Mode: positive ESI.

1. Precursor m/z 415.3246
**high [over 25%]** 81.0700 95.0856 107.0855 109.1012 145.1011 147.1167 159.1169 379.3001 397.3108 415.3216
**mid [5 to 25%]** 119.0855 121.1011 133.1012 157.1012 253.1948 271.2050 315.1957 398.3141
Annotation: Composition C27H43O3+; not identified further. Class: Steroids and steroid derivatives. (p = 1.00). RT 183 s.
Annotated peaks: 81.0700 = C6H9+ | 95.0856 = C7H11+ | 107.0855 = C8H11+ | 109.1012 = C8H13+ | 119.0855 = C9H11+ | 133.1012 = C10H13+ | 145.1011 = C11H13+ | 147.1167 = C11H15+ | 157.1012 = C12H13+ | 159.1169 = C12H15+ | 253.1948 = C19H25+ | 271.2050 = C19H27O+ | 315.1957 = C20H27O3+ | 379.3001 = C27H39O+ loss of 2 H2O | 397.3108 = C27H41O2+ loss of H2O | 415.3216 = C27H43O3+ (precursor)

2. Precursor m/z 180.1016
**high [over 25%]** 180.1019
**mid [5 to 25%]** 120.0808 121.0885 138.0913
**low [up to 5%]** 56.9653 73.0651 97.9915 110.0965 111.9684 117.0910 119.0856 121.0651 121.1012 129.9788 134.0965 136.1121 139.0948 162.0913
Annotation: Composition C10H14NO2+; not identified further. (p = 0.99). RT 185 s.
Annotated peaks: 73.0651 = C4H9O+ | 110.0965 = C7H12N+ loss of C3H2O2 | 119.0856 = C9H11+ loss of CH3NO2 | 120.0808 = C8H10N+ loss of C2H4O2 | 121.0651 = C8H9O+ loss of C2H5NO | 134.0965 = C9H12N+ loss of CH2O2 | 136.1121 = C9H14N+ loss of CO2 | 138.0913 = C8H12NO+ loss of C2H2O | 162.0913 = C10H12NO+ loss of H2O | 180.1019 = C10H14NO2+ (precursor)

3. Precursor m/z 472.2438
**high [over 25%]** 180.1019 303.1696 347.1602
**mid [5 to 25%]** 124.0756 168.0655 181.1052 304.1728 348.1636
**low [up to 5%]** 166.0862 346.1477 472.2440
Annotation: No confident match or formula. RT 191 s.

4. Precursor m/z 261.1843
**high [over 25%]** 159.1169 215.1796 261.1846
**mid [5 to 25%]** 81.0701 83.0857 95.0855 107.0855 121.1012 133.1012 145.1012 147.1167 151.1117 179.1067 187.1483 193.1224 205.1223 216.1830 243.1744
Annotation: Likely formula C17H24O2 ([M+H]+, ion C17H25O2+). (p = 0.71). RT 194 s.
Annotated peaks: 81.0701 = C6H9+ | 83.0857 = C6H11+ | 95.0855 = C7H11+ | 107.0855 = C8H11+ | 133.1012 = C10H13+ | 145.1012 = C11H13+ | 147.1167 = C11H15+ | 151.1117 = C10H15O+ | 159.1169 = C12H15+ | 179.1067 = C11H15O2+ loss of C6H10 | 187.1483 = C14H19+ loss of C3H6O2 | 193.1224 = C12H17O2+ loss of C5H8 | 205.1223 = C13H17O2+ loss of C4H8 | 215.1796 = C16H23+ loss of CH2O2 | 243.1744 = C17H23O+ loss of H2O | 261.1846 = C17H25O2+ (precursor)

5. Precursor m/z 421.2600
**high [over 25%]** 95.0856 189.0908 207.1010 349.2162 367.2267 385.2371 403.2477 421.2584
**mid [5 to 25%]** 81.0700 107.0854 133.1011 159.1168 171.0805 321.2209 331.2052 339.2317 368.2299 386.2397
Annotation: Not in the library, but it fragments like a known compound (CC(CCC(=O)O)C1CCC2C3C(=O)C(O)C4CC(O)CCC4(C)C3CCC12C) offset by +13.9793 = +O -H2. Ion C24H37O6+, neutral C24H36O6. The link is tentative. RT 196 s.
Annotated peaks: 81.0700 = C6H9+ | 95.0856 = C7H11+ | 107.0854 = C8H11+ | 133.1011 = C10H13+ | 159.1168 = C12H15+ | 171.0805 = C12H11O+ | 189.0908 = C12H13O2+ | 207.1010 = C12H15O3+ | 331.2052 = C24H27O+ loss of H10O5 | 339.2317 = C23H31O2+ loss of CH6O4 | 349.2162 = C24H29O2+ loss of H8O4 | 403.2477 = C24H35O5+ loss of H2O | 421.2584 = C24H37O6+ (precursor)

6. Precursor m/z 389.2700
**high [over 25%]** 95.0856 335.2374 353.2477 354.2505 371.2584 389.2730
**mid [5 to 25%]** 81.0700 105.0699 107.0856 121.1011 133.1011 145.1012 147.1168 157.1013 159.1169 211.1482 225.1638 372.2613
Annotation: Composition C24H37O4+; not identified further. Class: Steroids and steroid derivatives. (p = 1.00). RT 199 s.
Annotated peaks: 81.0700 = C6H9+ | 95.0856 = C7H11+ | 105.0699 = C8H9+ | 107.0856 = C8H11+ | 133.1011 = C10H13+ | 145.1012 = C11H13+ | 147.1168 = C11H15+ | 157.1013 = C12H13+ | 159.1169 = C12H15+ | 211.1482 = C16H19+ | 225.1638 = C17H21+ | 335.2374 = C24H31O+ loss of 3 H2O | 353.2477 = C24H33O2+ loss of 2 H2O | 371.2584 = C24H35O3+ loss of H2O | 389.2730 = C24H37O4+ (precursor)

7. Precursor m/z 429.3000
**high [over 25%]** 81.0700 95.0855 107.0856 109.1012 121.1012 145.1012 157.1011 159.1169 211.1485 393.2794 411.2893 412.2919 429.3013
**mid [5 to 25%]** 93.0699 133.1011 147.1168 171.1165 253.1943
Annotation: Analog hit: Gitoxigenin | CC12CCC(O)CC1CCC1C2CCC2(C)C(C3=CC(=O)OC3)C(O)CC12O | [M+H-H2O]+ | delta +56.0626 | +C4H8. That gives C27H41O4+. The scaffold is a hypothesis. RT 200 s.
Annotated peaks: 81.0700 = C6H9+ | 93.0699 = C7H9+ | 95.0855 = C7H11+ | 107.0856 = C8H11+ | 109.1012 = C8H13+ | 133.1011 = C10H13+ | 145.1012 = C11H13+ | 147.1168 = C11H15+ | 157.1011 = C12H13+ | 159.1169 = C12H15+ | 171.1165 = C13H15+ | 211.1485 = C16H19+ | 253.1943 = C19H25+ | 393.2794 = C27H37O2+ loss of 2 H2O | 411.2893 = C27H39O3+ loss of H2O | 429.3013 = C27H41O4+ (precursor)

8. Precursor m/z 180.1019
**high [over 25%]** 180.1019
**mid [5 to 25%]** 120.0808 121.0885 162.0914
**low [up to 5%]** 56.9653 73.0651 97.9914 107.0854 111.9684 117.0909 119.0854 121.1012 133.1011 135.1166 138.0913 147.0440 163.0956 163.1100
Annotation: Composition C10H14NO2+; not identified further. (p = 0.99). RT 201 s.
Annotated peaks: 73.0651 = C4H9O+ | 107.0854 = C8H11+ loss of C2H3NO2 | 119.0854 = C9H11+ loss of CH3NO2 | 120.0808 = C8H10N+ loss of C2H4O2 | 138.0913 = C8H12NO+ loss of C2H2O | 162.0914 = C10H12NO+ loss of H2O | 180.1019 = C10H14NO2+ (precursor)

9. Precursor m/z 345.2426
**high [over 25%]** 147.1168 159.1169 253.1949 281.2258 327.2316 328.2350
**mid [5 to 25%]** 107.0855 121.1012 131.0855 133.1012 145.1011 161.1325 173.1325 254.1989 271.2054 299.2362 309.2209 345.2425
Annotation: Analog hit: a known compound | CC1(C(=O)O)CCCC2(C)C1CCC13CC(CCC21)C1(CO)OC31 | [M+H-H2O]+ | delta +28.0313 | +C2H4. That gives C22H33O3+. The link is tentative. RT 202 s.
Annotated peaks: 107.0855 = C8H11+ | 131.0855 = C10H11+ | 133.1012 = C10H13+ | 145.1011 = C11H13+ | 147.1168 = C11H15+ | 159.1169 = C12H15+ | 161.1325 = C12H17+ | 173.1325 = C13H17+ | 253.1949 = C19H25+ loss of C3H8O3 | 271.2054 = C19H27O+ loss of C3H6O2 | 281.2258 = C21H29+ loss of CH2O2 + H2O | 299.2362 = C21H31O+ loss of CH2O2 | 309.2209 = C22H29O+ loss of 2 H2O | 327.2316 = C22H31O2+ loss of H2O | 345.2425 = C22H33O3+ (precursor)

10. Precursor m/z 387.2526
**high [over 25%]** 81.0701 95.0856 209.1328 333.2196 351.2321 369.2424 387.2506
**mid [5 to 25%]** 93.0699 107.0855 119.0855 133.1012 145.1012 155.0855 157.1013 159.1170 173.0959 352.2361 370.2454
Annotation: Composition C24H35O4+; not identified further. Class: Steroids and steroid derivatives. (p = 0.96). RT 203 s.
Annotated peaks: 81.0701 = C6H9+ | 93.0699 = C7H9+ | 95.0856 = C7H11+ | 107.0855 = C8H11+ | 119.0855 = C9H11+ | 133.1012 = C10H13+ | 145.1012 = C11H13+ | 155.0855 = C12H11+ | 157.1013 = C12H13+ | 159.1170 = C12H15+ | 173.0959 = C12H13O+ | 209.1328 = C16H17+ | 333.2196 = C24H29O+ loss of 3 H2O | 351.2321 = C24H31O2+ loss of 2 H2O | 369.2424 = C24H33O3+ loss of H2O | 387.2506 = C24H35O4+ (precursor)

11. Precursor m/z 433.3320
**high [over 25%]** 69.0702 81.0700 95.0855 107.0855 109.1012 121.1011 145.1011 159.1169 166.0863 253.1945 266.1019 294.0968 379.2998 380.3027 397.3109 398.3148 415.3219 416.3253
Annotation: Composition C27H45O4+; not identified further. Class: Steroids and steroid derivatives. (p = 1.00). RT 205 s.
Annotated peaks: 69.0702 = C5H9+ | 81.0700 = C6H9+ | 95.0855 = C7H11+ | 107.0855 = C8H11+ | 109.1012 = C8H13+ | 145.1011 = C11H13+ | 159.1169 = C12H15+ | 379.2998 = C27H39O+ loss of 3 H2O | 397.3109 = C27H41O2+ loss of 2 H2O | 415.3219 = C27H43O3+ loss of H2O

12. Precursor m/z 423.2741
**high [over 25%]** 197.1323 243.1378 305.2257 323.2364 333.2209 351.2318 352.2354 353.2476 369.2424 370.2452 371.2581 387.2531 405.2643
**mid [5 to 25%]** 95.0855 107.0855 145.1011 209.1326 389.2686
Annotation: Likely formula C24H38O6 ([M+H]+, ion C24H39O6+). Class: Steroids and steroid derivatives. (p = 0.97). RT 206 s.
Annotated peaks: 95.0855 = C7H11+ | 107.0855 = C8H11+ | 145.1011 = C11H13+ | 197.1323 = C15H17+ | 209.1326 = C16H17+ | 305.2257 = C23H29+ | 323.2364 = C23H31O+ | 333.2209 = C24H29O+ loss of H10O5 | 351.2318 = C24H31O2+ loss of H8O4 | 369.2424 = C24H33O3+ loss of 3 H2O | 387.2531 = C24H35O4+ loss of 2 H2O | 405.2643 = C24H37O5+ loss of H2O
Candidates for C24H38O6 [M+H]+, with the chance of each: 0.09 CC(CCC(=O)O)C1CCC2C3C(=O)C(O)C4CC(O)CCC4(C)C3CC(O)C12C | 0.08 CC(CCC(=O)O)C1CCC2C3C(O)CC4CC(O)CCC4(C)C3C(=O)C(O)C12C | 0.83 none of these

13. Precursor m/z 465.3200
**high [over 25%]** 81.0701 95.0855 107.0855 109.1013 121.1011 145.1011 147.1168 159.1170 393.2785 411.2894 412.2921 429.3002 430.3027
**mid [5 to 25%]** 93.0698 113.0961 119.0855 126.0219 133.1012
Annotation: Likely formula C27H44O6 ([M+H]+, ion C27H45O6+). (p = 0.71). RT 209 s.
Annotated peaks: 81.0701 = C6H9+ | 93.0698 = C7H9+ | 95.0855 = C7H11+ | 107.0855 = C8H11+ | 109.1013 = C8H13+ | 113.0961 = C7H13O+ | 119.0855 = C9H11+ | 133.1012 = C10H13+ | 145.1011 = C11H13+ | 147.1168 = C11H15+ | 159.1170 = C12H15+ | 393.2785 = C27H37O2+ loss of H8O4 | 411.2894 = C27H39O3+ loss of 3 H2O | 429.3002 = C27H41O4+ loss of 2 H2O
Candidates for C27H44O6 [M+H]+, with the chance of each: 0.11 Ecdysone, CC(C(O)CCC(C)(C)O)C1CCC2(O)C3=CC(=O)C4CC(O)C(O)CC4(C)C3CCC12C | 0.04 2-Deoxy-20-hydroxyecdysone, CC(C)(O)CCC(O)C(C)(O)C1CCC2(O)C3=CC(=O)C4CC(O)CCC4(C)C3CCC12C | 0.85 none of these

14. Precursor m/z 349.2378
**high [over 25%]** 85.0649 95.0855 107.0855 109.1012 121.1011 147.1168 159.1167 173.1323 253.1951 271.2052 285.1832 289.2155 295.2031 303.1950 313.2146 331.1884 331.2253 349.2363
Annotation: Likely formula C21H32O4 ([M+H]+, ion C21H33O4+). Class: Steroids and steroid derivatives. (p = 0.92). RT 210 s.
Annotated peaks: 85.0649 = C5H9O+ | 95.0855 = C7H11+ | 107.0855 = C8H11+ | 109.1012 = C8H13+ | 147.1168 = C11H15+ | 159.1167 = C12H15+ | 173.1323 = C13H17+ | 253.1951 = C19H25+ loss of C2H8O4 | 271.2052 = C19H27O+ loss of C2H6O3 | 285.1832 = C19H25O2+ loss of C2H8O2 | 289.2155 = C19H29O2+ loss of C2H4O2 | 303.1950 = C19H27O3+ loss of C2H6O | 313.2146 = C21H29O2+ loss of 2 H2O | 331.2253 = C21H31O3+ loss of H2O | 349.2363 = C21H33O4+ (precursor)
Candidates for C21H32O4 [M+H]+, with the chance of each: 0.35 CC(=O)C1(O)CCC2C3CCC4CC(O)CCC4(C)C3C(=O)CC21C | 0.09 CC(=O)C1CCC2C3CCC4CC(O)C(O)CC4(C)C3C(=O)CC12C | 0.08 Alfadolone, CC12CC(=O)C3C(CCC4CC(O)CCC43C)C1CCC2C(=O)CO | 0.04 CC(=O)C1CCC2C3CCC4CC(=O)C(O)(O)CC4(C)C3CCC12C | 0.03 CC(=O)C1CCC2C3CCC4CC5(O)CCC4(C)C3(O5)C(O)CC12C | 0.41 none of these

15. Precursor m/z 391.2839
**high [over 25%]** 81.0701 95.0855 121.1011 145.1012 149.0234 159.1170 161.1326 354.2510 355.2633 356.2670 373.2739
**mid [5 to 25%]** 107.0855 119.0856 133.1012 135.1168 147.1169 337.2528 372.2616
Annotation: Composition C24H39O4+; not identified further. Class: Steroids and steroid derivatives. (p = 0.99). RT 211 s.
Annotated peaks: 81.0701 = C6H9+ | 95.0855 = C7H11+ | 107.0855 = C8H11+ | 119.0856 = C9H11+ | 133.1012 = C10H13+ | 135.1168 = C10H15+ | 145.1012 = C11H13+ | 147.1169 = C11H15+ | 149.0234 = C8H5O3+ | 159.1170 = C12H15+ | 161.1326 = C12H17+ | 337.2528 = C24H33O+ loss of 3 H2O | 355.2633 = C24H35O2+ loss of 2 H2O | 373.2739 = C24H37O3+ loss of H2O

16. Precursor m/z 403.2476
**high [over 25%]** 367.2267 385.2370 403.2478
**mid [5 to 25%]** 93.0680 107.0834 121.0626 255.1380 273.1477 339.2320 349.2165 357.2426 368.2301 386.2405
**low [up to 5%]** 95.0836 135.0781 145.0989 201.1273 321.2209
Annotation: Composition C24H35O5+; not identified further. Class: Steroids and steroid derivatives. (p = 1.00). RT 211 s.
Annotated peaks: 201.1273 = C14H17O+ | 255.1380 = C17H19O2+ | 273.1477 = C17H21O3+ | 321.2209 = C23H29O+ loss of CH6O4 | 339.2320 = C23H31O2+ loss of CH2O2 + H2O | 349.2165 = C24H29O2+ loss of 3 H2O | 357.2426 = C23H33O3+ loss of CH2O2 | 367.2267 = C24H31O3+ loss of 2 H2O | 385.2370 = C24H33O4+ loss of H2O | 403.2478 = C24H35O5+ (precursor)

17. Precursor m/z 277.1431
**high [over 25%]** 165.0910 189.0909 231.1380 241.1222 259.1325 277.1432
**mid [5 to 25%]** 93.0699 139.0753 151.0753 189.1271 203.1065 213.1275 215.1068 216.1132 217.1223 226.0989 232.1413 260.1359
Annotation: Composition C16H21O4+; not identified further. (p = 1.00). RT 213 s.
Annotated peaks: 93.0699 = C7H9+ | 139.0753 = C8H11O2+ | 151.0753 = C9H11O2+ | 165.0910 = C10H13O2+ | 189.0909 = C12H13O2+ loss of C4H8O2 | 189.1271 = C13H17O+ loss of C3H4O3 | 203.1065 = C13H15O2+ loss of C3H6O2 | 213.1275 = C15H17O+ loss of CH2O2 + H2O | 215.1068 = C14H15O2+ loss of C2H6O2 | 217.1223 = C14H17O2+ loss of C2H4O2 | 231.1380 = C15H19O2+ loss of CH2O2 | 241.1222 = C16H17O2+ loss of 2 H2O | 259.1325 = C16H19O3+ loss of H2O | 277.1432 = C16H21O4+ (precursor)

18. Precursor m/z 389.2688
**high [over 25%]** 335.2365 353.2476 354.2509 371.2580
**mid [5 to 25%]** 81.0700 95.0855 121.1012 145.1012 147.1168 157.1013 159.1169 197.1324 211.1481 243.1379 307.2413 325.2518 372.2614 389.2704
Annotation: Composition C24H37O4+; not identified further. Class: Steroids and steroid derivatives. (p = 1.00). RT 213 s.
Annotated peaks: 81.0700 = C6H9+ | 95.0855 = C7H11+ | 145.1012 = C11H13+ | 147.1168 = C11H15+ | 157.1013 = C12H13+ | 159.1169 = C12H15+ | 197.1324 = C15H17+ | 211.1481 = C16H19+ | 243.1379 = C16H19O2+ | 307.2413 = C23H31+ loss of CH6O4 | 325.2518 = C23H33O+ loss of CH2O2 + H2O | 335.2365 = C24H31O+ loss of 3 H2O | 353.2476 = C24H33O2+ loss of 2 H2O | 371.2580 = C24H35O3+ loss of H2O | 389.2704 = C24H37O4+ (precursor)

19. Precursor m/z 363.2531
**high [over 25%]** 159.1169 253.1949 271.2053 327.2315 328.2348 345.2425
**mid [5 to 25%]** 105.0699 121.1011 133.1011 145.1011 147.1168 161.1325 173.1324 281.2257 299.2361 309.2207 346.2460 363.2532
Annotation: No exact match. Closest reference: aphidicolin, CC1(CO)C(O)CCC2(C)C1CCC1CC3CC12CCC3(O)CO ([M+H-H2O]+ 321.2424), shifted by +42.0106 (+C2H2O). That gives C22H35O4+. The scaffold is a hypothesis. RT 214 s.
Annotated peaks: 105.0699 = C8H9+ | 133.1011 = C10H13+ | 145.1011 = C11H13+ | 147.1168 = C11H15+ | 159.1169 = C12H15+ | 161.1325 = C12H17+ | 173.1324 = C13H17+ | 299.2361 = C21H31O+ loss of CH2O2 + H2O | 309.2207 = C22H29O+ loss of 3 H2O | 327.2315 = C22H31O2+ loss of 2 H2O | 345.2425 = C22H33O3+ loss of H2O | 363.2532 = C22H35O4+ (precursor)

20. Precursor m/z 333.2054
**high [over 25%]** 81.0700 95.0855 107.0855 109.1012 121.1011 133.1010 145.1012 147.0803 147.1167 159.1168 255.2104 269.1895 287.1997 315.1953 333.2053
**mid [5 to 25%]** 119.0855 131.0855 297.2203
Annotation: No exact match. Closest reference: a known compound, C=C1CCC2C(C)(C(=O)O)CCCC2(C)C1CCC(=CCO)CO ([M+H-H2O]+ 319.2268), shifted by +13.9793 (+O -H2). Ion formula C20H29O4+. The link is tentative. RT 214 s.
Annotated peaks: 81.0700 = C6H9+ | 95.0855 = C7H11+ | 107.0855 = C8H11+ | 109.1012 = C8H13+ | 119.0855 = C9H11+ | 131.0855 = C10H11+ | 133.1010 = C10H13+ | 145.1012 = C11H13+ | 147.0803 = C10H11O+ | 147.1167 = C11H15+ | 159.1168 = C12H15+ | 255.2104 = C19H27+ loss of CH2O4 | 269.1895 = C19H25O+ loss of CH2O2 + H2O | 287.1997 = C19H27O2+ loss of CH2O2 | 315.1953 = C20H27O3+ loss of H2O | 333.2053 = C20H29O4+ (precursor)

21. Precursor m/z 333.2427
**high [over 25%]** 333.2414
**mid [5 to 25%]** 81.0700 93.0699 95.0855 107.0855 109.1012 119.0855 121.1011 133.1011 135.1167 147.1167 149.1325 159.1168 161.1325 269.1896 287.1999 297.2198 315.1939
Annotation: Likely formula C21H32O3 ([M+H]+, ion C21H33O3+). Class: Steroids and steroid derivatives. (p = 0.89). RT 216 s.
Annotated peaks: 81.0700 = C6H9+ | 93.0699 = C7H9+ | 95.0855 = C7H11+ | 107.0855 = C8H11+ | 109.1012 = C8H13+ | 119.0855 = C9H11+ | 133.1011 = C10H13+ | 135.1167 = C10H15+ | 147.1167 = C11H15+ | 149.1325 = C11H17+ | 159.1168 = C12H15+ | 161.1325 = C12H17+ | 269.1896 = C19H25O+ loss of C2H8O2 | 287.1999 = C19H27O2+ loss of C2H6O | 297.2198 = C21H29O+ loss of 2 H2O | 333.2414 = C21H33O3+ (precursor)
Candidates for C21H32O3 [M+H]+, with the chance of each: 0.10 CC12CCC3C(CCC4CC(O)CCC43C)C1CC=C2C(=O)CO (in silico) | 0.07 Alfaxalone, CC(=O)C1CCC2C3CCC4CC(O)CCC4(C)C3C(=O)CC12C | 0.06 CC(=O)C1=CC(O)C2C3CCC4CC(O)CCC4(C)C3CCC12C | 0.04 CC(=O)C1CC2C3CCC4CC(O)CCC4(C)C3CCC2(C)C1=O | 0.03 CC(=O)C12OC1CC1C3CCC4CC(O)CCC4(C)C3CCC12C | 0.70 none of these

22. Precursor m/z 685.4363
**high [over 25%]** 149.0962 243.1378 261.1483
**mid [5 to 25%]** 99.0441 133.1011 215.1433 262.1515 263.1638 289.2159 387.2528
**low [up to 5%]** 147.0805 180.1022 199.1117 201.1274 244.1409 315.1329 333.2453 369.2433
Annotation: No confident match or formula. RT 221 s.

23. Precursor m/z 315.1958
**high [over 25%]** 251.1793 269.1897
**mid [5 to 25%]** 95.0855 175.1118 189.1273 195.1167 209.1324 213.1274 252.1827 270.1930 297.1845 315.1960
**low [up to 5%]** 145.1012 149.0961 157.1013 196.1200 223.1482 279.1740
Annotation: Composition C20H27O3+; not identified further. Class: Prenol lipids. (p = 1.00). RT 226 s.
Annotated peaks: 95.0855 = C7H11+ | 175.1118 = C12H15O+ | 189.1273 = C13H17O+ | 195.1167 = C15H15+ | 209.1324 = C16H17+ | 213.1274 = C15H17O+ | 223.1482 = C17H19+ loss of C3H8O3 | 251.1793 = C19H23+ loss of CH2O2 + H2O | 269.1897 = C19H25O+ loss of CH2O2 | 297.1845 = C20H25O2+ loss of H2O | 315.1960 = C20H27O3+ (precursor)

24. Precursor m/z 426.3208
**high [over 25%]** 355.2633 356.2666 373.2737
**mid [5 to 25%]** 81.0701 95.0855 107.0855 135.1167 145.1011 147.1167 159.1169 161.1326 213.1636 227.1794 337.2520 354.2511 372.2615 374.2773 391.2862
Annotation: [M+NH4]+ of C24H40O5: cholic acid, CC(CCC(=O)O)C1CCC2C3C(O)CC4CC(O)CCC4(C)C3CC(O)C12C, or an isomer much like it. Class: Steroids and steroid derivatives. (p = 0.98). RT 226 s.
Annotated peaks: 81.0701 = C6H9+ | 95.0855 = C7H11+ | 107.0855 = C8H11+ | 135.1167 = C10H15+ | 145.1011 = C11H13+ | 147.1167 = C11H15+ | 159.1169 = C12H15+ | 161.1326 = C12H17+ | 213.1636 = C16H21+ | 227.1794 = C17H23+ | 337.2520 = C24H33O+ loss of H11NO4 | 355.2633 = C24H35O2+ loss of H9NO3 | 373.2737 = C24H37O3+ loss of 2 H2O + NH3 | 391.2862 = C24H39O4+ loss of H2O + NH3
Candidates for C24H40O5 [M+NH4]+, with the chance of each: 0.45 cholic acid, CC(CCC(=O)O)C1CCC2C3C(O)CC4CC(O)CCC4(C)C3CC(O)C12C | 0.10 Muricholic acid, CC(CCC(=O)O)C1CCC2C3C(O)C(O)C4CC(O)CCC4(C)C3CCC12C | 0.07 CC(CCC(=O)O)C1C(O)CC2C3C(O)CC4CCCCC4(C)C3CC(O)C21C | 0.05 CC(CCC(=O)O)C1CC(O)C2C3CCC4CC(O)CCC4(C)C3C(O)CC12C | 0.04 1,3,12-Trihydroxycholan-24-oic acid, CC(CCC(=O)O)C1CCC2C3CCC4CC(O)CC(O)C4(C)C3CC(O)C12C | 0.29 none of these

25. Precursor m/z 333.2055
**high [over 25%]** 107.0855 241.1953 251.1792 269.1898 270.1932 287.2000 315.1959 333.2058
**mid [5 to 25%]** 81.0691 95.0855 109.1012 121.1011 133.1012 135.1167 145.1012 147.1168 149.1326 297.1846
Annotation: Likely formula C20H28O4 ([M+H]+, ion C20H29O4+). (p = 0.92). RT 227 s.
Annotated peaks: 81.0691 = C6H9+ | 95.0855 = C7H11+ | 107.0855 = C8H11+ | 109.1012 = C8H13+ | 133.1012 = C10H13+ | 135.1167 = C10H15+ | 145.1012 = C11H13+ | 147.1168 = C11H15+ | 149.1326 = C11H17+ | 241.1953 = C18H25+ loss of C2H4O4 | 251.1792 = C19H23+ loss of CH6O4 | 269.1898 = C19H25O+ loss of CH2O2 + H2O | 287.2000 = C19H27O2+ loss of CH2O2 | 297.1846 = C20H25O2+ loss of 2 H2O | 315.1959 = C20H27O3+ loss of H2O | 333.2058 = C20H29O4+ (precursor)

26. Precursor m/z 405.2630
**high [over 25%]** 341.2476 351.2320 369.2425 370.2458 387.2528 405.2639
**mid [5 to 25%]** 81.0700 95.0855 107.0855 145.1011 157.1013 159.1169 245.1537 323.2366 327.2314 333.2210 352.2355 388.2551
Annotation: Composition C24H37O5+; not identified further. Class: Steroids and steroid derivatives. (p = 1.00). RT 230 s.
Annotated peaks: 81.0700 = C6H9+ | 95.0855 = C7H11+ | 107.0855 = C8H11+ | 145.1011 = C11H13+ | 157.1013 = C12H13+ | 159.1169 = C12H15+ | 245.1537 = C16H21O2+ | 323.2366 = C23H31O+ loss of CH6O4 | 327.2314 = C22H31O2+ loss of C2H6O3 | 333.2210 = C24H29O+ loss of H8O4 | 341.2476 = C23H33O2+ loss of CH2O2 + H2O | 351.2320 = C24H31O2+ loss of 3 H2O | 369.2425 = C24H33O3+ loss of 2 H2O | 387.2528 = C24H35O4+ loss of H2O | 405.2639 = C24H37O5+ (precursor)

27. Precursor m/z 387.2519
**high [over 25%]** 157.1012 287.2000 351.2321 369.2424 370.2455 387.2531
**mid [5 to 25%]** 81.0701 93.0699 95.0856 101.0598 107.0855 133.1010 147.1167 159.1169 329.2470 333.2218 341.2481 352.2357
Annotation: Composition C24H35O4+; not identified further. Class: Steroids and steroid derivatives. (p = 0.98). RT 230 s.
Annotated peaks: 81.0701 = C6H9+ | 93.0699 = C7H9+ | 95.0856 = C7H11+ | 101.0598 = C5H9O2+ | 107.0855 = C8H11+ | 133.1010 = C10H13+ | 147.1167 = C11H15+ | 157.1012 = C12H13+ | 159.1169 = C12H15+ | 287.2000 = C19H27O2+ | 329.2470 = C22H33O2+ loss of C2H2O2 | 333.2218 = C24H29O+ loss of 3 H2O | 341.2481 = C23H33O2+ loss of CH2O2 | 351.2321 = C24H31O2+ loss of 2 H2O | 369.2424 = C24H33O3+ loss of H2O | 387.2531 = C24H35O4+ (precursor)

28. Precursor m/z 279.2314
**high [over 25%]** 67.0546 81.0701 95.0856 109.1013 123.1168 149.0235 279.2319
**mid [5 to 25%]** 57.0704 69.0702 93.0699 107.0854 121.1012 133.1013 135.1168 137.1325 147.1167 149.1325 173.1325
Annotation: Composition C18H31O2+; not identified further. Class: Fatty Acyls. (p = 1.00). RT 232 s.
Annotated peaks: 57.0704 = C4H9+ | 67.0546 = C5H7+ | 69.0702 = C5H9+ | 81.0701 = C6H9+ | 93.0699 = C7H9+ | 95.0856 = C7H11+ | 107.0854 = C8H11+ | 109.1013 = C8H13+ | 123.1168 = C9H15+ | 133.1013 = C10H13+ | 135.1168 = C10H15+ | 137.1325 = C10H17+ | 147.1167 = C11H15+ | 149.1325 = C11H17+ | 279.2319 = C18H31O2+ (precursor)

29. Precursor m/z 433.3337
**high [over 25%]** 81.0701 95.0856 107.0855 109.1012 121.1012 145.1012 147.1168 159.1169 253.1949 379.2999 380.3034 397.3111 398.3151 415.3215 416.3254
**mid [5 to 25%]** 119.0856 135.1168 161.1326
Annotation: Composition C27H45O4+; not identified further. Class: Steroids and steroid derivatives. (p = 1.00). RT 233 s.
Annotated peaks: 81.0701 = C6H9+ | 95.0856 = C7H11+ | 107.0855 = C8H11+ | 109.1012 = C8H13+ | 119.0856 = C9H11+ | 135.1168 = C10H15+ | 145.1012 = C11H13+ | 147.1168 = C11H15+ | 159.1169 = C12H15+ | 161.1326 = C12H17+ | 379.2999 = C27H39O+ loss of 3 H2O | 397.3111 = C27H41O2+ loss of 2 H2O | 415.3215 = C27H43O3+ loss of H2O

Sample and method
Sample origin: Rattus norvegicus
Mass spectrometer: Q Exactive
Study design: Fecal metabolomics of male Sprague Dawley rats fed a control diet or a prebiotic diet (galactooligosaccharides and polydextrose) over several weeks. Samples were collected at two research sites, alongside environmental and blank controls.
Material: feces
Dataset: ONR RatStudy
Keywords: Sleep Deprivation
Repository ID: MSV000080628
